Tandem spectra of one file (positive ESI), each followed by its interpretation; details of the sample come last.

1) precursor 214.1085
81.045 136 C4H5N2+
92.037 101 C5H4N2+•
93.046 91 C5H5N2+
107.060 97 C6H7N2+
122.073 99
130.967 111
132.056 402 C7H6N3+ loss of C4H6N2
133.065 246
134.071 375 C7H8N3+ loss of C4H4N2
136.089 97
146.071 140 C8H8N3+ loss of C3H4N2
147.068 118
161.082 90 C8H9N4+ loss of C3H3N
173.082 999 C9H9N4+ loss of C2H3N
174.079 131 C8H8N5+ loss of C3H4
174.092 724
175.098 315
176.106 136
187.098 115 C10H11N4+ loss of HCN
192.004 138
192.022 426
214.109 476 C11H12N5+ precursor
Assignment: The ion is C11H12N5+. Retention time: 7.6 min.

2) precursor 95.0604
54.034 431 C3H4N+ loss of C2H3N
55.029 48 C2H3N2+ loss of C3H4
55.038 19
55.042 36
56.050 31 C3H6N+ loss of C2HN
66.034 16
67.029 24 C3H3N2+ loss of C2H4
68.050 188 C4H6N+ loss of HCN
69.045 26 C3H5N2+ loss of C2H2
70.029 18
78.034 24 C5H4N+ loss of NH3
81.045 61 C4H5N2+ loss of CH2
93.045 17
95.060 999 C5H7N2+ precursor
Assignment: The ion is C5H7N2+. Retention time: 7.1 min.

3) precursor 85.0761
56.050 133 C3H6N+ loss of CH3N
57.046 60 C2H5N2+ loss of C2H4
57.053 96
58.066 187 C3H8N+ loss of HCN
68.050 223 C4H6N+ loss of NH3
69.054 13
69.058 16
69.071 9
70.065 35
85.076 999 C4H9N2+ precursor
Assignment: The ion is C4H9N2+. Retention time: 6.4 min.

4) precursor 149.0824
67.029 999 C3H3N2+ loss of C4H6N2
68.033 37
68.050 81 C4H6N+ loss of C3H3N3
69.045 43 C3H5N2+ loss of C4H4N2
81.045 55 C4H5N2+ loss of C3H4N2
83.060 43 C4H7N2+ loss of C3H2N2
91.054 70
107.060 72 C6H7N2+ loss of CH2N2
108.056 66 C5H6N3+ loss of C2H3N
108.068 92
109.065 33
109.076 126 C6H9N2+ loss of CN2
110.071 138 C5H8N3+ loss of C2HN
110.084 69
111.079 207
121.966 86
122.071 130 C6H8N3+ loss of HCN
123.092 33
123.964 63
124.087 48
149.082 288 C7H9N4+ precursor
Assignment: The ion is C7H9N4+. Retention time: 6.1 min.

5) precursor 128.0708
55.055 195 C4H7+ loss of C2H3NO2
57.034 123 C3H5O+ loss of C3H5NO
67.935 132
68.935 130
70.942 245
71.049 114 C4H7O+ loss of C2H3NO
82.065 780 C5H8N+ loss of CH2O2
83.049 254 C5H7O+ loss of CH3NO
83.086 119
84.044 401 C4H6NO+ loss of C2H4O
84.081 334 C5H10N+ loss of CO2
86.006 258
86.060 216 C4H8NO+ loss of C2H2O
87.055 431
88.953 320
97.008 333
100.076 229 C5H10NO+ loss of CO
105.955 131
110.060 482 C6H8NO+ loss of H2O
111.970 273
123.966 233
128.071 999 C6H10NO2+ precursor
Assignment: The ion is C6H10NO2+. Retention time: 8.2 min.
Ranked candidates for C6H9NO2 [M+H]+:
- O=C(O)C1=NCCCC1 0.07
- 8-oxa-3-azabicyclo[5.1.0]octan-2-one, O=C1NCCCC2OC12 0.04
- 3,3a,4,5,6,6a-hexahydrofuro[3,2-b]pyrrol-2-one, O=C1CC2NCCC2O1 0.04
- other 0.85

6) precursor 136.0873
54.034 96 C3H4N+ loss of C4H6N2
55.042 110
56.050 142 C3H6N+ loss of C4H4N2
68.050 264 C4H6N+ loss of C3H4N2
69.045 106 C3H5N2+ loss of C4H5N
81.045 96 C4H5N2+ loss of C3H5N
83.060 66 C4H7N2+ loss of C3H3N
84.032 50
93.045 559 C5H5N2+ loss of C2H5N
94.053 401 C5H6N2+•
95.060 544 C5H7N2+ loss of C2H3N
96.056 178 C4H6N3+ loss of C3H4
96.068 411
97.076 94 C5H9N2+ loss of C2HN
107.060 47 C6H7N2+ loss of CH3N
108.056 50 C5H6N3+ loss of C2H4
108.068 71 C6H8N2+•
109.076 408 C6H9N2+ loss of HCN
110.071 112 C5H8N3+ loss of C2H2
111.055 149
134.071 383
136.087 999 C7H10N3+ precursor
Assignment: The ion is C7H10N3+. Retention time: 7.2 min.

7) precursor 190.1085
67.029 411 C3H3N2+
80.050 224 C5H6N+
81.045 64 C4H5N2+
83.060 55 C4H7N2+
95.060 47 C5H7N2+ loss of C4H5N3
107.060 204 C6H7N2+ loss of C3H5N3
108.056 181 C5H6N3+ loss of C4H6N2
109.076 81 C6H9N2+ loss of C3H3N3
110.071 89 C5H8N3+ loss of C4H4N2
122.071 92 C6H8N3+ loss of C3H4N2
123.964 59
124.087 172 C6H10N3+ loss of C3H2N2
125.980 88
148.087 235 C8H10N3+ loss of CH2N2
148.996 130
149.082 999 C7H9N4+ loss of C2H3N
150.088 79
150.102 67 C8H12N3+ loss of CN2
163.098 64 C8H11N4+ loss of HCN
167.007 318
173.082 73 C9H9N4+ loss of NH3
190.108 198 C9H12N5+ precursor
Assignment: The ion is C9H12N5+. Retention time: 7.1 min.

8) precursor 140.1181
56.050 91 C3H6N+ loss of C4H8N2
57.045 56 C2H5N2+ loss of C5H9N
58.029 116
58.066 74 C3H8N+ loss of C4H6N2
59.061 58 C2H7N2+ loss of C5H7N
70.065 67 C4H8N+ loss of C3H6N2
71.061 54 C3H7N2+ loss of C4H7N
81.045 63 C4H5N2+ loss of C3H9N
82.065 65 C5H8N+ loss of C2H6N2
95.060 103 C5H7N2+ loss of C2H7N
97.076 154 C5H9N2+ loss of C2H5N
98.071 999 C4H8N3+ loss of C3H6
98.096 71 C6H12N+ loss of CH2N2
99.055 169
99.092 95 C5H11N2+ loss of C2H3N
100.050 63
113.964 134
116.972 161
122.071 522
123.092 106 C7H11N2+ loss of NH3
131.974 73
140.118 290 C7H14N3+ precursor
Assignment: The ion is C7H14N3+. Retention time: 6.7 min.

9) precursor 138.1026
56.050 488 C3H6N+ loss of C4H6N2
58.029 120
58.066 91 C3H8N+ loss of C4H4N2
68.050 82 C4H6N+ loss of C3H6N2
69.045 135 C3H5N2+ loss of C4H7N
70.065 127 C4H8N+ loss of C3H4N2
80.050 76 C5H6N+ loss of C2H6N2
81.045 125 C4H5N2+ loss of C3H7N
83.060 94 C4H7N2+ loss of C3H5N
94.065 77 C6H8N+ loss of CH4N2
95.060 220 C5H7N2+ loss of C2H5N
96.056 168 C4H6N3+ loss of C3H6
96.081 109 C6H10N+ loss of CH2N2
97.076 480 C5H9N2+ loss of C2H3N
98.071 999 C4H8N3+ loss of C3H4
99.055 119
111.055 344
111.092 121 C6H11N2+ loss of HCN
116.972 309
121.076 200 C7H9N2+ loss of NH3
122.071 625 C6H8N3+ loss of CH4
138.103 950 C7H12N3+ precursor
Assignment: The ion is C7H12N3+. Retention time: 6.8 min.

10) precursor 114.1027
54.034 183 C3H4N+ loss of C2H8N2
55.055 70 C4H7+ loss of CH5N3
56.050 199 C3H6N+ loss of C2H6N2
58.066 102 C3H8N+ loss of C2H4N2
59.037 186
59.061 72 C2H7N2+ loss of C3H5N
60.045 146
67.029 77
68.050 48 C4H6N+ loss of CH6N2
70.065 647 C4H8N+ loss of CH4N2
71.061 213 C3H7N2+ loss of C2H5N
71.069 58
72.045 77
72.081 455 C4H10N+ loss of CH2N2
73.076 238 C3H9N2+ loss of C2H3N
74.060 57
83.060 999 C4H7N2+ loss of CH5N
84.064 91
96.081 254
97.076 473 C5H9N2+ loss of NH3
98.096 57
114.103 603 C5H12N3+ precursor
Assignment: The ion is C5H12N3+. Retention time: 6.7 min.

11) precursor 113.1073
54.034 236 C3H4N+ loss of C3H9N
55.055 45 C4H7+ loss of C2H6N2
56.050 135 C3H6N+ loss of C3H7N
58.066 150 C3H8N+ loss of C3H5N
59.037 47
60.045 238
68.050 100 C4H6N+ loss of C2H7N
70.053 326
70.065 861 C4H8N+ loss of C2H5N
71.037 114
71.061 344 C3H7N2+ loss of C3H6
71.069 57
72.045 103
72.081 241 C4H10N+ loss of C2H3N
83.060 999 C4H7N2+ loss of C2H6
84.064 56
85.076 171 C4H9N2+ loss of C2H4
86.060 45
95.060 174
96.081 603 C6H10N+ loss of NH3
97.076 383 C5H9N2+ loss of CH4
113.107 409 C6H13N2+ precursor
Assignment: C6H13N2+; most likely C6H12N2 as [M+H]+. No structure assigned. Retention time: 7.3 min.

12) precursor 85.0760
56.050 65 C3H6N+ loss of CH3N
57.045 12 C2H5N2+ loss of C2H4
57.053 57
58.066 254 C3H8N+ loss of HCN
68.050 201 C4H6N+ loss of NH3
69.054 12
69.058 32
70.065 28
71.061 17 C3H7N2+ loss of CH2
85.076 999 C4H9N2+ precursor
Assignment: The ion is C4H9N2+. Retention time: 7.6 min.

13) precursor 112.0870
54.034 70 C3H4N+ loss of C2H6N2
56.050 33 C3H6N+ loss of C2H4N2
58.066 44 C3H8N+ loss of C2H2N2
60.045 59
68.050 60 C4H6N+ loss of CH4N2
69.045 24 C3H5N2+ loss of C2H5N
70.053 143
70.065 333 C4H8N+ loss of CH2N2
71.037 68
71.061 144 C3H7N2+ loss of C2H3N
72.045 22
72.081 38 C4H10N+ loss of CN2
83.060 268 C4H7N2+ loss of CH3N
85.076 81 C4H9N2+ loss of HCN
88.004 21
89.002 29
95.060 90 C5H7N2+ loss of NH3
96.081 147
97.010 19
97.076 22
98.007 23
112.087 999 C5H10N3+ precursor
Assignment: The ion is C5H10N3+. Retention time: 7.1 min.

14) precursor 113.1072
54.034 247 C3H4N+ loss of C3H9N
56.050 109 C3H6N+ loss of C3H7N
58.066 129 C3H8N+ loss of C3H5N
59.037 58
60.045 230
68.050 86 C4H6N+ loss of C2H7N
69.045 69 C3H5N2+ loss of C3H8
70.053 213
70.065 845 C4H8N+ loss of C2H5N
71.037 69
71.061 335 C3H7N2+ loss of C3H6
71.069 60
72.045 93
72.081 225 C4H10N+ loss of C2H3N
83.060 999 C4H7N2+ loss of C2H6
85.076 208 C4H9N2+ loss of C2H4
89.002 86
90.001 57
95.060 184
96.081 487 C6H10N+ loss of NH3
97.076 244 C5H9N2+ loss of CH4
113.107 373 C6H13N2+ precursor
Assignment: C6H13N2+; most likely C6H12N2 as [M+H]+. No structure assigned. Retention time: 7.7 min.

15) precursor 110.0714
54.034 20 C3H4N+ loss of C2H4N2
56.050 34 C3H6N+ loss of C2H2N2
67.029 19 C3H3N2+ loss of C2H5N
68.050 171 C4H6N+ loss of CH2N2
69.045 332 C3H5N2+ loss of C2H3N
70.053 50
70.065 260 C4H8N+ loss of CN2
71.037 25
71.061 19 C3H7N2+ loss of C2HN
81.045 46 C4H5N2+ loss of CH3N
82.053 21
82.065 19
83.060 91 C4H7N2+ loss of HCN
87.004 131
88.004 83
89.002 20
93.045 36 C5H5N2+ loss of NH3
94.065 41
95.060 21
96.009 18
97.009 66
110.071 999 C5H8N3+ precursor
Assignment: The ion is C5H8N3+. Retention time: 6.9 min.

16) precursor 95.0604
54.034 443 C3H4N+ loss of C2H3N
55.029 49 C2H3N2+ loss of C3H4
55.038 18
55.042 38
56.050 28 C3H6N+ loss of C2HN
66.034 18 C4H4N+ loss of CH3N
67.029 27 C3H3N2+ loss of C2H4
68.050 185 C4H6N+ loss of HCN
69.045 33 C3H5N2+ loss of C2H2
70.029 22
78.034 24 C5H4N+ loss of NH3
81.045 69 C4H5N2+ loss of CH2
93.045 24
95.060 999 C5H7N2+ precursor
Assignment: The ion is C5H7N2+. Retention time: 7.7 min.

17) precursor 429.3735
57.070 128 C4H9+
69.070 32
71.086 113 C5H11+
81.070 43 C6H9+
85.101 72 C6H13+
95.085 55 C7H11+
109.101 45 C8H13+
149.096 93 C10H13O+
163.112 187 C11H15O+
165.091 999 C10H13O2+
166.094 110
175.112 61 C12H15O+
177.091 108 C11H13O2+
191.107 109 C12H15O2+
201.127 35
205.122 128 C13H17O2+
219.138 63 C14H19O2+
233.153 31
429.373 266 C29H49O2+ precursor
Assignment: The ion is C29H49O2+. Retention time: 7.0 min.

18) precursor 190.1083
67.029 247 C3H3N2+
80.050 199 C5H6N+
81.045 64 C4H5N2+
83.060 65 C4H7N2+
107.060 160 C6H7N2+ loss of C3H5N3
108.056 181 C5H6N3+ loss of C4H6N2
109.076 120 C6H9N2+ loss of C3H3N3
110.071 130 C5H8N3+ loss of C4H4N2
122.071 107 C6H8N3+ loss of C3H4N2
124.087 180 C6H10N3+ loss of C3H2N2
125.980 61
148.087 259 C8H10N3+ loss of CH2N2
148.996 121
149.082 999 C7H9N4+ loss of C2H3N
150.089 80
150.103 106 C8H12N3+ loss of CN2
151.098 70 C7H11N4+ loss of C2HN
163.098 74 C8H11N4+ loss of HCN
167.007 259
173.082 81 C9H9N4+ loss of NH3
175.098 63
190.108 226 C9H12N5+ precursor
Assignment: The ion is C9H12N5+. Retention time: 6.7 min.

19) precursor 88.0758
59.061 56
60.045 31
70.065 999 C4H8N+ loss of H2O
71.069 67
72.081 48
72.937 71
88.076 113 C4H10NO+ precursor
Assignment: C4H10NO+; most likely C4H9NO as [M+H]+. No structure assigned. Retention time: 6.5 min.
Ranked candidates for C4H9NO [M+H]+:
- 4-Aminobutanal, NCCCC=O 0.13
- other 0.87

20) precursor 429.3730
57.070 67 C4H9+
71.086 51 C5H11+
85.101 30
149.096 47 C10H13O+
163.112 80 C11H15O+
164.083 297 C10H12O2+•
165.091 999 C10H13O2+
166.094 81
177.091 51 C11H13O2+
191.107 55 C12H15O2+
205.122 111 C13H17O2+
429.373 98 C29H49O2+ precursor
Assignment: The ion is C29H49O2+. Retention time: 7.6 min.
Ranked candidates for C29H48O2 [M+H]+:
- Cc1c(C)c2c(c(C)c1O)CCC(C)(C=CCC(C)CCCC(C)CCCC(C)C)O2 0.26
- other 0.74

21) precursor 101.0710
56.050 116 C3H6N+ loss of CH3NO
58.066 45 C3H8N+ loss of HNCO
59.061 999 C2H7N2+ loss of C2H2O
60.045 152 C2H6NO+ loss of C2H3N
101.071 94 C4H9N2O+ precursor
Assignment: The ion is C4H9N2O+. Retention time: 6.2 min.

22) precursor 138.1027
56.050 567 C3H6N+ loss of C4H6N2
58.029 116
58.066 94 C3H8N+ loss of C4H4N2
68.050 85 C4H6N+ loss of C3H6N2
69.045 163 C3H5N2+ loss of C4H7N
70.065 101 C4H8N+ loss of C3H4N2
81.045 167 C4H5N2+ loss of C3H7N
83.060 106 C4H7N2+ loss of C3H5N
95.060 219 C5H7N2+ loss of C2H5N
96.056 186 C4H6N3+ loss of C3H6
96.081 88 C6H10N+ loss of CH2N2
97.064 87
97.076 500 C5H9N2+ loss of C2H3N
98.071 915 C4H8N3+ loss of C3H4
99.055 141
110.072 80 C5H8N3+ loss of C2H4
111.055 356
111.092 104 C6H11N2+ loss of HCN
116.972 247
121.076 202 C7H9N2+ loss of NH3
122.071 615 C6H8N3+ loss of CH4
138.103 999 C7H12N3+ precursor
Assignment: The ion is C7H12N3+. Retention time: 7.2 min.

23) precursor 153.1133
59.061 53 C2H7N2+ loss of C5H6N2
68.050 81 C4H6N+ loss of C3H7N3
69.045 72 C3H5N2+ loss of C4H8N2
70.065 256 C4H8N+ loss of C3H5N3
71.061 113 C3H7N2+ loss of C4H6N2
72.081 101 C4H10N+ loss of C3H3N3
83.060 87 C4H7N2+ loss of C3H6N2
85.076 164 C4H9N2+ loss of C3H4N2
95.060 222 C5H7N2+ loss of C2H6N2
96.081 52 C6H10N+ loss of CH3N3
97.076 126 C5H9N2+ loss of C2H4N2
109.076 133 C6H9N2+ loss of CH4N2
110.071 431 C5H8N3+ loss of C2H5N
111.079 765
111.091 514 C6H11N2+ loss of CH2N2
112.087 999 C5H10N3+ loss of C2H3N
113.107 57 C6H13N2+ loss of CN2
114.103 108 C5H12N3+ loss of C2HN
124.087 86 C6H10N3+ loss of CH3N
136.087 272 C7H10N3+ loss of NH3
137.107 64
153.113 547 C7H13N4+ precursor
Assignment: The ion is C7H13N4+. Retention time: 6.5 min.

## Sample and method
Organism: Mus musculus
Acquired on: Q-Exactive
Preparation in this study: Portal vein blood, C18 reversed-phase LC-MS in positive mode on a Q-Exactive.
This injection: genotype: LDLR knockout; latitude and longitude as deposited: 32.84 N, 117.26 W; medium: high-fat diet; time: 8 weeks; treatment: air (control); material: portal vein blood; method: C18 reversed-phase, positive mode, Q-Exactive
Data set: Mouse Blood Metabolites
Repository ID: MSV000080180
